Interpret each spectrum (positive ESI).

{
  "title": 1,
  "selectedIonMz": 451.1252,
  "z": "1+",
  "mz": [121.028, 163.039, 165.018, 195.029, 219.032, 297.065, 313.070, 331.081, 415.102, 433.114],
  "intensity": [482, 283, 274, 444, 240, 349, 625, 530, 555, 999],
  "assignment": ["C7H5O2+", "C9H7O3+", "C8H5O4+", "C9H7O5+", "", "", "C17H13O6+", "C17H15O7+", "C21H19O9+ loss of 2 H2O", "C21H21O10+ loss of H2O"]
}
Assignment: C21H23O11+; most likely C21H22O11 as [M+H]+. No structure assigned. Confidence 0.95. RT = 1.8 min.
Structure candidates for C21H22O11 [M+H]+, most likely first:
- 6C-glucosyl-2-hydroxynaringenin, O=C(CC(=O)c1c(O)cc(O)c(C2OC(CO)C(O)C(O)C2O)c1O)c1ccc(O)cc1, p=0.23
- O=C1CC(O)(c2ccc(O)cc2)Oc2c1c(O)cc(O)c2C1OC(CO)C(O)C(O)C1O, p=0.08
- other, p=0.69

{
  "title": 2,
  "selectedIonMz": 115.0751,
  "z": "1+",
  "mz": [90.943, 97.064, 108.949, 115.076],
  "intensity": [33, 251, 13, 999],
  "assignment": ["", "C6H9O+ loss of H2O", "", "precursor"]
}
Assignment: C6H11O2+; most likely C6H10O2 as [M+H]+. No structure assigned. Confidence 0.93. RT = 1.5 min.
Structure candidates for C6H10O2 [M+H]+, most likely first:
- Hexane-2,5-dione, CC(=O)CCC(C)=O, p=0.15
- Cyclopentanecarboxylic acid, O=C(O)C1CCCC1, p=0.05
- 5-Hexanolide, CC1CCCC(=O)O1, p=0.03
- other, p=0.77

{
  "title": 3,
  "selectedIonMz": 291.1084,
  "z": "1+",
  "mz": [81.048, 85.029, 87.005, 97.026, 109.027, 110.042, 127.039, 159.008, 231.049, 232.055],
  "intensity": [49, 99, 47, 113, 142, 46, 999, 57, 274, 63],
  "assignment": ["", "C4H5O2+", "", "", "C6H5O2+", "", "C6H7O3+", "", "C9H11O7+ loss of C3H8O", ""]
}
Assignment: Ion formula C12H19O8+; adduct and structure open. Class: Organooxygen compounds. Confidence 1.00. RT = 1.4 min.
Structure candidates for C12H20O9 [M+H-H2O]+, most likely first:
- CC(C)OC1OC(COC(=O)CC(=O)O)C(O)C(O)C1O (in silico), p=0.18
- other, p=0.82

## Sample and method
Source: Citrus medica
Acquired on: maXis 4G
Study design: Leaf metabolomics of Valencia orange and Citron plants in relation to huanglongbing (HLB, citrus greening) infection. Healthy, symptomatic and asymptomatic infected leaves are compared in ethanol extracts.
Material: leaf
Strain: Citron
Extract: ethanol
Study: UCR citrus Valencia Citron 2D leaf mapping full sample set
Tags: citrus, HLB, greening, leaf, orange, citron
